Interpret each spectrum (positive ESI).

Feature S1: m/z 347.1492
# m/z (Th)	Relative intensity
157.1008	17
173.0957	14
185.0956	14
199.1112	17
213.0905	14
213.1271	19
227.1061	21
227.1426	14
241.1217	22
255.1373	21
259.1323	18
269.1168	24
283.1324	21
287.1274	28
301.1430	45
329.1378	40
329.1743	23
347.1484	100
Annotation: The ion is C19H23O6+. RT 5.9 min.
Peaks:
- 347.1484 C19H23O6+ (precursor)
- 329.1378 C19H21O5+
- 301.1430 C18H21O4+
- 287.1274 C17H19O4+
- 283.1324 C18H19O3+
- 269.1168 C17H17O3+
- 259.1323 C16H19O3+
- 255.1373 C17H19O2+
- 241.1217 C16H17O2+
- 227.1426 C16H19O+
- 227.1061 C15H15O2+
- 213.1271 C15H17O+
- 213.0905 C14H13O2+
- 199.1112 C14H15O+
- 185.0956 C13H13O+
- 173.0957 C12H13O+
- 157.1008 C12H13+

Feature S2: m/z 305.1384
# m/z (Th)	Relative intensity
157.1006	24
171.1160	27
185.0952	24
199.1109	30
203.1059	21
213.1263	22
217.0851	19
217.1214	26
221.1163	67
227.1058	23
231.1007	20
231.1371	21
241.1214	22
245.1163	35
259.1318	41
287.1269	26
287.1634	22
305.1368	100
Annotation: The ion is C17H21O5+. RT 5.9 min.
Peaks:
- 305.1368 C17H21O5+ (precursor)
- 287.1269 C17H19O4+
- 259.1318 C16H19O3+
- 245.1163 C15H17O3+
- 241.1214 C16H17O2+
- 231.1371 C15H19O2+
- 231.1007 C14H15O3+
- 227.1058 C15H15O2+
- 221.1163 C13H17O3+
- 217.1214 C14H17O2+
- 217.0851 C13H13O3+
- 213.1263 C15H17O+
- 203.1059 C13H15O2+
- 199.1109 C14H15O+
- 185.0952 C13H13O+
- 171.1160 C13H15+
- 157.1006 C12H13+

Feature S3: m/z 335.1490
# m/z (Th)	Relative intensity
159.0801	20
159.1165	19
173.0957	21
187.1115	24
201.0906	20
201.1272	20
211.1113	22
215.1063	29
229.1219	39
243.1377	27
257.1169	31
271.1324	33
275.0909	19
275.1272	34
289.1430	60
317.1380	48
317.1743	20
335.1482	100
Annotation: The ion is C18H23O6+. RT 5.9 min.
Peaks:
- 335.1482 C18H23O6+ (precursor)
- 317.1380 C18H21O5+
- 289.1430 C17H21O4+
- 275.1272 C16H19O4+
- 275.0909 C15H15O5+
- 271.1324 C17H19O3+
- 257.1169 C16H17O3+
- 243.1377 C16H19O2+
- 229.1219 C15H17O2+
- 215.1063 C14H15O2+
- 211.1113 C15H15O+
- 201.1272 C14H17O+
- 201.0906 C13H13O2+
- 187.1115 C13H15O+
- 173.0957 C12H13O+
- 159.1165 C12H15+
- 159.0801 C11H11O+

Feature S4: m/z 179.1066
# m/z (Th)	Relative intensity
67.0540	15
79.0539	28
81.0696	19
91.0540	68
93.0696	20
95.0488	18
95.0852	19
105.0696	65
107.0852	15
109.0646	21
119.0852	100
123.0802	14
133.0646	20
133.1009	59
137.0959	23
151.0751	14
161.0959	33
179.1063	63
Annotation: The ion is C11H15O2+. RT 5.9 min.
Peaks:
- 179.1063 C11H15O2+ (precursor)
- 161.0959 C11H13O+
- 151.0751 C9H11O2+
- 137.0959 C9H13O+
- 133.1009 C10H13+
- 133.0646 C9H9O+
- 123.0802 C8H11O+
- 119.0852 C9H11+
- 109.0646 C7H9O+
- 107.0852 C8H11+
- 105.0696 C8H9+
- 95.0852 C7H11+
- 95.0488 C6H7O+
- 93.0696 C7H9+
- 91.0540 C7H7+
- 81.0696 C6H9+
- 79.0539 C6H7+
- 67.0540 C5H7+

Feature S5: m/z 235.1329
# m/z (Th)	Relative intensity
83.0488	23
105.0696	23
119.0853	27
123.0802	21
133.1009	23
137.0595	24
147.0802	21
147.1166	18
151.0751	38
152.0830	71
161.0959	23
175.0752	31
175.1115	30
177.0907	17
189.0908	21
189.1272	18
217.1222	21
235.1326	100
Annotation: The ion is C14H19O3+. RT 5.9 min.
Peaks:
- 235.1326 C14H19O3+ (precursor)
- 217.1222 C14H17O2+
- 189.1272 C13H17O+
- 189.0908 C12H13O2+
- 177.0907 C11H13O2+
- 175.1115 C12H15O+
- 175.0752 C11H11O2+
- 161.0959 C11H13O+
- 152.0830 C9H12O2+•
- 151.0751 C9H11O2+
- 147.1166 C11H15+
- 147.0802 C10H11O+
- 137.0595 C8H9O2+
- 133.1009 C10H13+
- 123.0802 C8H11O+
- 119.0853 C9H11+
- 105.0696 C8H9+
- 83.0488 C5H7O+

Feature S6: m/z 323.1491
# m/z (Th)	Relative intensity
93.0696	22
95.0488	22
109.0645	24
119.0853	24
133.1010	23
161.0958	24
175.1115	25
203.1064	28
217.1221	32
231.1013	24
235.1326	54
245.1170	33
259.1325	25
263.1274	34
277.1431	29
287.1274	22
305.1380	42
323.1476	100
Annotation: C17H23O6+; most likely C17H22O6 as [M+H]+. No structure assigned. RT 5.9 min.
Peaks:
- 323.1476 C17H23O6+ (precursor)
- 305.1380 C17H21O5+
- 287.1274 C17H19O4+
- 277.1431 C16H21O4+
- 263.1274 C15H19O4+
- 259.1325 C16H19O3+
- 245.1170 C15H17O3+
- 235.1326 C14H19O3+
- 231.1013 C14H15O3+
- 217.1221 C14H17O2+
- 203.1064 C13H15O2+
- 175.1115 C12H15O+
- 161.0958 C11H13O+
- 133.1010 C10H13+
- 119.0853 C9H11+
- 109.0645 C7H9O+
- 95.0488 C6H7O+
- 93.0696 C7H9+

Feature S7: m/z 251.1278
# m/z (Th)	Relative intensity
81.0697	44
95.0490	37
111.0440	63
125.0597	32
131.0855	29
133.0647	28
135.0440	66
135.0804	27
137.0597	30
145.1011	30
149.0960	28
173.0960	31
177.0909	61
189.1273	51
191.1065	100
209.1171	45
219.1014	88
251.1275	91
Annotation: The ion is C14H19O4+. RT 5.9 min.
Peaks:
- 251.1275 C14H19O4+ (precursor)
- 219.1014 C13H15O3+
- 209.1171 C12H17O3+
- 191.1065 C12H15O2+
- 189.1273 C13H17O+
- 177.0909 C11H13O2+
- 173.0960 C12H13O+
- 149.0960 C10H13O+
- 145.1011 C11H13+
- 137.0597 C8H9O2+
- 135.0804 C9H11O+
- 135.0440 C8H7O2+
- 133.0647 C9H9O+
- 131.0855 C10H11+
- 125.0597 C7H9O2+
- 111.0440 C6H7O2+
- 95.0490 C6H7O+
- 81.0697 C6H9+

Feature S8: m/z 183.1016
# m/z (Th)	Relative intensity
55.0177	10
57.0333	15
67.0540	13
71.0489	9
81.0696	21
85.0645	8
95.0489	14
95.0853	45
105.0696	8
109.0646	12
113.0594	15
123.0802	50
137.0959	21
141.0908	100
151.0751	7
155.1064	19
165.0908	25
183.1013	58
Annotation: The ion is C10H15O3+. RT 5.9 min.
Peaks:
- 183.1013 C10H15O3+ (precursor)
- 165.0908 C10H13O2+
- 155.1064 C9H15O2+
- 151.0751 C9H11O2+
- 141.0908 C8H13O2+
- 137.0959 C9H13O+
- 123.0802 C8H11O+
- 113.0594 C6H9O2+
- 109.0646 C7H9O+
- 105.0696 C8H9+
- 95.0853 C7H11+
- 95.0489 C6H7O+
- 85.0645 C5H9O+
- 81.0696 C6H9+
- 71.0489 C4H7O+
- 67.0540 C5H7+
- 57.0333 C3H5O+
- 55.0177 C3H3O+

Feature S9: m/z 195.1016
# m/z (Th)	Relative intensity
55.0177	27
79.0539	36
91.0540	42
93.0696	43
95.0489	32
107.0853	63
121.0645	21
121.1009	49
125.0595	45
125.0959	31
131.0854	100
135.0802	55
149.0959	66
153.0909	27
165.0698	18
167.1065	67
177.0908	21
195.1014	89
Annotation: The ion is C11H15O3+. RT 5.9 min.
Peaks:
- 195.1014 C11H15O3+ (precursor)
- 177.0908 C11H13O2+
- 167.1065 C10H15O2+
- 153.0909 C9H13O2+
- 149.0959 C10H13O+
- 135.0802 C9H11O+
- 131.0854 C10H11+
- 125.0959 C8H13O+
- 125.0595 C7H9O2+
- 121.1009 C9H13+
- 121.0645 C8H9O+
- 107.0853 C8H11+
- 95.0489 C6H7O+
- 93.0696 C7H9+
- 91.0540 C7H7+
- 79.0539 C6H7+
- 55.0177 C3H3O+

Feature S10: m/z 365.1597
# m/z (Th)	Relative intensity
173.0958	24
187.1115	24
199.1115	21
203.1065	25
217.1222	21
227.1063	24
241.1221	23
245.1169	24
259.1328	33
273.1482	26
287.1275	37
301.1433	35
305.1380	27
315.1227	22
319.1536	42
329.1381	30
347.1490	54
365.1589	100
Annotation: C19H25O7+; most likely C19H24O7 as [M+H]+. No structure assigned. RT 5.9 min.
Peaks:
- 365.1589 C19H25O7+ (precursor)
- 347.1490 C19H23O6+
- 329.1381 C19H21O5+
- 319.1536 C18H23O5+
- 315.1227 C18H19O5+
- 305.1380 C17H21O5+
- 301.1433 C18H21O4+
- 287.1275 C17H19O4+
- 273.1482 C17H21O3+
- 259.1328 C16H19O3+
- 245.1169 C15H17O3+
- 241.1221 C16H17O2+
- 227.1063 C15H15O2+
- 217.1222 C14H17O2+
- 203.1065 C13H15O2+
- 199.1115 C14H15O+
- 187.1115 C13H15O+
- 173.0958 C12H13O+

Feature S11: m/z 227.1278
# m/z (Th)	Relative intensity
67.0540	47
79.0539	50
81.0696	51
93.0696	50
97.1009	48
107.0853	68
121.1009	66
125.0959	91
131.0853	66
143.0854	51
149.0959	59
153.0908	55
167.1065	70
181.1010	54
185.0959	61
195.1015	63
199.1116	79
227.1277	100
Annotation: The ion is C12H19O4+. RT 5.9 min.
Peaks:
- 227.1277 C12H19O4+ (precursor)
- 195.1015 C11H15O3+
- 167.1065 C10H15O2+
- 153.0908 C9H13O2+
- 149.0959 C10H13O+
- 143.0854 C11H11+
- 131.0853 C10H11+
- 125.0959 C8H13O+
- 121.1009 C9H13+
- 107.0853 C8H11+
- 97.1009 C7H13+
- 93.0696 C7H9+
- 81.0696 C6H9+
- 79.0539 C6H7+
- 67.0540 C5H7+

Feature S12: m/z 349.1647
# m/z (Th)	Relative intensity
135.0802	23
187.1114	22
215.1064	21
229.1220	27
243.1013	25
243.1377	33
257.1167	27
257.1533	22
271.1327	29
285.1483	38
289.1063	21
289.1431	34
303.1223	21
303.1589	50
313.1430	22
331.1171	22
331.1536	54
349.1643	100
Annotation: The ion is C19H25O6+. RT 6.0 min.
Peaks:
- 349.1643 C19H25O6+ (precursor)
- 331.1536 C19H23O5+
- 313.1430 C19H21O4+
- 303.1589 C18H23O4+
- 303.1223 C17H19O5+
- 289.1431 C17H21O4+
- 289.1063 C16H17O5+
- 285.1483 C18H21O3+
- 271.1327 C17H19O3+
- 257.1533 C17H21O2+
- 257.1167 C16H17O3+
- 243.1377 C16H19O2+
- 243.1013 C15H15O3+
- 229.1220 C15H17O2+
- 215.1064 C14H15O2+
- 187.1114 C13H15O+
- 135.0802 C9H11O+

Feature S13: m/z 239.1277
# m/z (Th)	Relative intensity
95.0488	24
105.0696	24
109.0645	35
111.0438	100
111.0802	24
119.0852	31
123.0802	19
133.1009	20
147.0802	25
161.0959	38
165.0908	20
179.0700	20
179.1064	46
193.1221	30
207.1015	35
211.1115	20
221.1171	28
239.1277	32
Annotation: The ion is C13H19O4+. RT 6.0 min.
Peaks:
- 239.1277 C13H19O4+ (precursor)
- 221.1171 C13H17O3+
- 207.1015 C12H15O3+
- 193.1221 C12H17O2+
- 179.1064 C11H15O2+
- 179.0700 C10H11O3+
- 165.0908 C10H13O2+
- 161.0959 C11H13O+
- 147.0802 C10H11O+
- 133.1009 C10H13+
- 123.0802 C8H11O+
- 119.0852 C9H11+
- 111.0802 C7H11O+
- 111.0438 C6H7O2+
- 109.0645 C7H9O+
- 105.0696 C8H9+
- 95.0488 C6H7O+

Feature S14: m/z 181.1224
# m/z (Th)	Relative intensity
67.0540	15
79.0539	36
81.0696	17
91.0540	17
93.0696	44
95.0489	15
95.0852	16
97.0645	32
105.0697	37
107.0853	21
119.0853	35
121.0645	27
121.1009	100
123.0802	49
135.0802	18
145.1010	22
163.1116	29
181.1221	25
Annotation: The ion is C11H17O2+. Possibly formed in the source. RT 6.0 min.
Peaks:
- 181.1221 C11H17O2+ (precursor)
- 163.1116 C11H15O+
- 145.1010 C11H13+
- 135.0802 C9H11O+
- 123.0802 C8H11O+
- 121.1009 C9H13+
- 121.0645 C8H9O+
- 119.0853 C9H11+
- 107.0853 C8H11+
- 105.0697 C8H9+
- 97.0645 C6H9O+
- 95.0852 C7H11+
- 95.0489 C6H7O+
- 93.0696 C7H9+
- 91.0540 C7H7+
- 81.0696 C6H9+
- 79.0539 C6H7+
- 67.0540 C5H7+

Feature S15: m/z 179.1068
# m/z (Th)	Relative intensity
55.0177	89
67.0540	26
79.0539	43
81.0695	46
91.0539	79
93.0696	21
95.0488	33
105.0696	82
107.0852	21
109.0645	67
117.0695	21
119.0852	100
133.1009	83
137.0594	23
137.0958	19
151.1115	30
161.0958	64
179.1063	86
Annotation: The ion is C11H15O2+. Possibly formed in the source. RT 6.0 min.
Peaks:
- 179.1063 C11H15O2+ (precursor)
- 161.0958 C11H13O+
- 151.1115 C10H15O+
- 137.0958 C9H13O+
- 137.0594 C8H9O2+
- 133.1009 C10H13+
- 119.0852 C9H11+
- 117.0695 C9H9+
- 109.0645 C7H9O+
- 107.0852 C8H11+
- 105.0696 C8H9+
- 95.0488 C6H7O+
- 93.0696 C7H9+
- 91.0539 C7H7+
- 81.0695 C6H9+
- 79.0539 C6H7+
- 67.0540 C5H7+
- 55.0177 C3H3O+

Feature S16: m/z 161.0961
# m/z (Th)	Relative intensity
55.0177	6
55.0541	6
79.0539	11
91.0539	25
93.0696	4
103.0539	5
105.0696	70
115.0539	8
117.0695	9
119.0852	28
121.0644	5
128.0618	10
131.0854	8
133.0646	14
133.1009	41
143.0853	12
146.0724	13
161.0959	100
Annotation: The ion is C11H13O+. RT 6.0 min.
Peaks:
- 161.0959 C11H13O+ (precursor)
- 146.0724 C10H10O+•
- 143.0853 C11H11+
- 133.1009 C10H13+
- 133.0646 C9H9O+
- 131.0854 C10H11+
- 128.0618 C10H8+•
- 121.0644 C8H9O+
- 119.0852 C9H11+
- 117.0695 C9H9+
- 115.0539 C9H7+
- 105.0696 C8H9+
- 103.0539 C8H7+
- 93.0696 C7H9+
- 91.0539 C7H7+
- 79.0539 C6H7+
- 55.0541 C4H7+
- 55.0177 C3H3O+

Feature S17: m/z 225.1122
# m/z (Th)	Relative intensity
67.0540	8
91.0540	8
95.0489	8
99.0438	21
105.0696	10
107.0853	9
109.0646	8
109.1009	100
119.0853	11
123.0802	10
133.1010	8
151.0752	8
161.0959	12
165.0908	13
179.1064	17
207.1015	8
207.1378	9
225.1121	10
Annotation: The ion is C12H17O4+. RT 6.0 min.
Peaks:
- 225.1121 C12H17O4+ (precursor)
- 207.1015 C12H15O3+
- 179.1064 C11H15O2+
- 165.0908 C10H13O2+
- 161.0959 C11H13O+
- 151.0752 C9H11O2+
- 133.1010 C10H13+
- 123.0802 C8H11O+
- 119.0853 C9H11+
- 109.1009 C8H13+
- 109.0646 C7H9O+
- 107.0853 C8H11+
- 105.0696 C8H9+
- 99.0438 C5H7O2+
- 95.0489 C6H7O+
- 91.0540 C7H7+
- 67.0540 C5H7+

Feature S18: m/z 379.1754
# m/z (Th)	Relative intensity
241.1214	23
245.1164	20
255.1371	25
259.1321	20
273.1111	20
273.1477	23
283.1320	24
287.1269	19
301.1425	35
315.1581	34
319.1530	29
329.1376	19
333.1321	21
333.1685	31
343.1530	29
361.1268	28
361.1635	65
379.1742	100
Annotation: C20H27O7+; most likely C20H26O7 as [M+H]+. No structure assigned. RT 6.0 min.
Peaks:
- 379.1742 C20H27O7+ (precursor)
- 361.1635 C20H25O6+
- 343.1530 C20H23O5+
- 333.1685 C19H25O5+
- 333.1321 C18H21O6+
- 329.1376 C19H21O5+
- 319.1530 C18H23O5+
- 315.1581 C19H23O4+
- 301.1425 C18H21O4+
- 287.1269 C17H19O4+
- 283.1320 C18H19O3+
- 273.1477 C17H21O3+
- 273.1111 C16H17O4+
- 259.1321 C16H19O3+
- 255.1371 C17H19O2+
- 245.1164 C15H17O3+
- 241.1214 C16H17O2+

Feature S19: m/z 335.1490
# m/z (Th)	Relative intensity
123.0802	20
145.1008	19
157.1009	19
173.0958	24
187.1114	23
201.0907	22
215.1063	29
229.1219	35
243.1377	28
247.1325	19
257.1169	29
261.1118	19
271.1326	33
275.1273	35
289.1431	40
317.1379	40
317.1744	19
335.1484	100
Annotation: The ion is C18H23O6+. RT 6.0 min.
Peaks:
- 335.1484 C18H23O6+ (precursor)
- 317.1379 C18H21O5+
- 289.1431 C17H21O4+
- 275.1273 C16H19O4+
- 271.1326 C17H19O3+
- 261.1118 C15H17O4+
- 257.1169 C16H17O3+
- 247.1325 C15H19O3+
- 243.1377 C16H19O2+
- 229.1219 C15H17O2+
- 215.1063 C14H15O2+
- 201.0907 C13H13O2+
- 187.1114 C13H15O+
- 173.0958 C12H13O+
- 157.1009 C12H13+
- 145.1008 C11H13+
- 123.0802 C8H11O+

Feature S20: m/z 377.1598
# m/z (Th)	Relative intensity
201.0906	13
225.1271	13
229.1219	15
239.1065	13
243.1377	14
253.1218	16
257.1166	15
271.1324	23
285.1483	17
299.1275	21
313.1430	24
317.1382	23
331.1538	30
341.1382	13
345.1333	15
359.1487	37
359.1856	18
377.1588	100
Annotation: The ion is C20H25O7+. RT 6.0 min.
Peaks:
- 377.1588 C20H25O7+ (precursor)
- 359.1487 C20H23O6+
- 345.1333 C19H21O6+
- 341.1382 C20H21O5+
- 331.1538 C19H23O5+
- 317.1382 C18H21O5+
- 313.1430 C19H21O4+
- 299.1275 C18H19O4+
- 285.1483 C18H21O3+
- 271.1324 C17H19O3+
- 257.1166 C16H17O3+
- 253.1218 C17H17O2+
- 243.1377 C16H19O2+
- 239.1065 C16H15O2+
- 229.1219 C15H17O2+
- 225.1271 C16H17O+
- 201.0906 C13H13O2+

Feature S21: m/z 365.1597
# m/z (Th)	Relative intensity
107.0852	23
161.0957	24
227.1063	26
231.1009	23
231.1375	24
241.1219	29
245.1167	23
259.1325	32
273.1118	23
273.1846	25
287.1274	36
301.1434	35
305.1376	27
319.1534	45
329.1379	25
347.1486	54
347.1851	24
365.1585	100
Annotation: C19H25O7+; most likely C19H24O7 as [M+H]+. No structure assigned. RT 6.0 min.
Peaks:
- 365.1585 C19H25O7+ (precursor)
- 347.1486 C19H23O6+
- 329.1379 C19H21O5+
- 319.1534 C18H23O5+
- 305.1376 C17H21O5+
- 301.1434 C18H21O4+
- 287.1274 C17H19O4+
- 273.1118 C16H17O4+
- 259.1325 C16H19O3+
- 245.1167 C15H17O3+
- 241.1219 C16H17O2+
- 231.1375 C15H19O2+
- 231.1009 C14H15O3+
- 227.1063 C15H15O2+
- 161.0957 C11H13O+
- 107.0852 C8H11+

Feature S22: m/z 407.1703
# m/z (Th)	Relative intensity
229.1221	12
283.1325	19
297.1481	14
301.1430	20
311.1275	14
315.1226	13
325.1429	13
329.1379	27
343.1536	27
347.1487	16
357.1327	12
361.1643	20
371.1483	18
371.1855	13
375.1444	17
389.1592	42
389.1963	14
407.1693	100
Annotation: C21H27O8+; most likely C21H26O8 as [M+H]+. No structure assigned. RT 6.0 min.
Peaks:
- 407.1693 C21H27O8+ (precursor)
- 389.1592 C21H25O7+
- 371.1483 C21H23O6+
- 361.1643 C20H25O6+
- 357.1327 C20H21O6+
- 347.1487 C19H23O6+
- 343.1536 C20H23O5+
- 329.1379 C19H21O5+
- 325.1429 C20H21O4+
- 315.1226 C18H19O5+
- 311.1275 C19H19O4+
- 301.1430 C18H21O4+
- 297.1481 C19H21O3+
- 283.1325 C18H19O3+
- 229.1221 C15H17O2+

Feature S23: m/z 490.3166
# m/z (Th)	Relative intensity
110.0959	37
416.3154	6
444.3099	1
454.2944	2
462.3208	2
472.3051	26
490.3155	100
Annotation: The ion is C28H44NO6+. RT 6.1 min.
Possible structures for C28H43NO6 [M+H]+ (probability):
- Borrelidin, CC1CC(C)CC(C)C(O)C(C#N)=CC=CCC(C2CCCC2C(=O)O)OC(=O)CC(O)C(C)C1: 14%
- not listed: 86%
Peaks:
- 490.3155 C28H44NO6+ (precursor)
- 472.3051 C28H42NO5+
- 462.3208 C27H44NO5+
- 454.2944 C28H40NO4+
- 416.3154 C26H42NO3+
- 110.0959 C7H12N+

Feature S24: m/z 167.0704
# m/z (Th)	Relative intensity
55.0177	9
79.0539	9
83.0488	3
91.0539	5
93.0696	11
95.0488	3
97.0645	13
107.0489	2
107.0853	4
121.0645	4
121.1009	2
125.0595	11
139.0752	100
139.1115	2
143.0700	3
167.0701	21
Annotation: The ion is C9H11O3+. RT 6.1 min.
Peaks:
- 167.0701 C9H11O3+ (precursor)
- 139.0752 C8H11O2+
- 125.0595 C7H9O2+
- 97.0645 C6H9O+
- 93.0696 C7H9+
- 91.0539 C7H7+
- 79.0539 C6H7+
- 55.0177 C3H3O+

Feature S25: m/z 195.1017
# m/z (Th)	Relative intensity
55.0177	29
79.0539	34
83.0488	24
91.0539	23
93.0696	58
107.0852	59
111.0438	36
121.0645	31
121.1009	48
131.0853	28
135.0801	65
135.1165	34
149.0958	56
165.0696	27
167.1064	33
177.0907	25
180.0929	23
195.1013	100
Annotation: The ion is C11H15O3+. RT 6.1 min.
Peaks:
- 195.1013 C11H15O3+ (precursor)
- 177.0907 C11H13O2+
- 167.1064 C10H15O2+
- 149.0958 C10H13O+
- 135.0801 C9H11O+
- 131.0853 C10H11+
- 121.1009 C9H13+
- 121.0645 C8H9O+
- 111.0438 C6H7O2+
- 107.0852 C8H11+
- 93.0696 C7H9+
- 91.0539 C7H7+
- 83.0488 C5H7O+
- 79.0539 C6H7+
- 55.0177 C3H3O+

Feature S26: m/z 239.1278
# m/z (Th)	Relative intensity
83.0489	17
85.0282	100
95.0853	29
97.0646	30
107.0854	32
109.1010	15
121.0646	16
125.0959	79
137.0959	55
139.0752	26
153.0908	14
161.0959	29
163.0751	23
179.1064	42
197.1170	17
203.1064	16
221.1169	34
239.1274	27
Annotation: C13H19O4+; most likely C13H18O4 as [M+H]+. No structure assigned. RT 6.1 min.
Peaks:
- 239.1274 C13H19O4+ (precursor)
- 221.1169 C13H17O3+
- 203.1064 C13H15O2+
- 197.1170 C11H17O3+
- 179.1064 C11H15O2+
- 163.0751 C10H11O2+
- 161.0959 C11H13O+
- 153.0908 C9H13O2+
- 139.0752 C8H11O2+
- 137.0959 C9H13O+
- 125.0959 C8H13O+
- 121.0646 C8H9O+
- 109.1010 C8H13+
- 107.0854 C8H11+
- 97.0646 C6H9O+
- 95.0853 C7H11+
- 85.0282 C4H5O2+
- 83.0489 C5H7O+

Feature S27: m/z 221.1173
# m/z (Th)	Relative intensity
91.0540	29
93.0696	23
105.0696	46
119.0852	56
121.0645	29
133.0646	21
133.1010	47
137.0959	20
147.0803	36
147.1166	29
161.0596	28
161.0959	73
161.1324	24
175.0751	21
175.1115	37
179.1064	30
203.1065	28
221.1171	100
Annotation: The ion is C13H17O3+. Co-elutes with S26, which gives this ion as a fragment: possibly formed in the source. RT 6.1 min.
Peaks:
- 221.1171 C13H17O3+ (precursor)
- 203.1065 C13H15O2+
- 179.1064 C11H15O2+
- 175.1115 C12H15O+
- 175.0751 C11H11O2+
- 161.0959 C11H13O+
- 161.0596 C10H9O2+
- 147.1166 C11H15+
- 147.0803 C10H11O+
- 137.0959 C9H13O+
- 133.1010 C10H13+
- 133.0646 C9H9O+
- 121.0645 C8H9O+
- 119.0852 C9H11+
- 105.0696 C8H9+
- 93.0696 C7H9+
- 91.0540 C7H7+

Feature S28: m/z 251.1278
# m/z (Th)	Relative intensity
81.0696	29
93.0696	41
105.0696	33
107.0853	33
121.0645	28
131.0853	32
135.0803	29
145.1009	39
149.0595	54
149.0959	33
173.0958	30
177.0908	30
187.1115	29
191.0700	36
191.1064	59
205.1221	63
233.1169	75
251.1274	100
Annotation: C14H19O4+; most likely C14H18O4 as [M+H]+. No structure assigned. RT 6.1 min.
Peaks:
- 251.1274 C14H19O4+ (precursor)
- 233.1169 C14H17O3+
- 205.1221 C13H17O2+
- 191.1064 C12H15O2+
- 191.0700 C11H11O3+
- 187.1115 C13H15O+
- 177.0908 C11H13O2+
- 173.0958 C12H13O+
- 149.0959 C10H13O+
- 149.0595 C9H9O2+
- 145.1009 C11H13+
- 135.0803 C9H11O+
- 131.0853 C10H11+
- 121.0645 C8H9O+
- 107.0853 C8H11+
- 105.0696 C8H9+
- 93.0696 C7H9+
- 81.0696 C6H9+

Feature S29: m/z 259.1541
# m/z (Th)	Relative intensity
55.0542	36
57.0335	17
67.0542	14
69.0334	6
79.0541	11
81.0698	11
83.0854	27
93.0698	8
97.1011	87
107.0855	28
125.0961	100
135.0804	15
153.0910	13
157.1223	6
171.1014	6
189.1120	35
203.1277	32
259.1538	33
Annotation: The ion is C13H23O5+. RT 6.1 min.
Peaks:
- 259.1538 C13H23O5+ (precursor)
- 203.1277 C10H19O4+
- 189.1120 C9H17O4+
- 171.1014 C9H15O3+
- 157.1223 C9H17O2+
- 153.0910 C9H13O2+
- 135.0804 C9H11O+
- 125.0961 C8H13O+
- 107.0855 C8H11+
- 97.1011 C7H13+
- 93.0698 C7H9+
- 83.0854 C6H11+
- 81.0698 C6H9+
- 79.0541 C6H7+
- 69.0334 C4H5O+
- 67.0542 C5H7+
- 57.0335 C3H5O+
- 55.0542 C4H7+

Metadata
Acquired on: Orbitrap Fusion Lumos
Study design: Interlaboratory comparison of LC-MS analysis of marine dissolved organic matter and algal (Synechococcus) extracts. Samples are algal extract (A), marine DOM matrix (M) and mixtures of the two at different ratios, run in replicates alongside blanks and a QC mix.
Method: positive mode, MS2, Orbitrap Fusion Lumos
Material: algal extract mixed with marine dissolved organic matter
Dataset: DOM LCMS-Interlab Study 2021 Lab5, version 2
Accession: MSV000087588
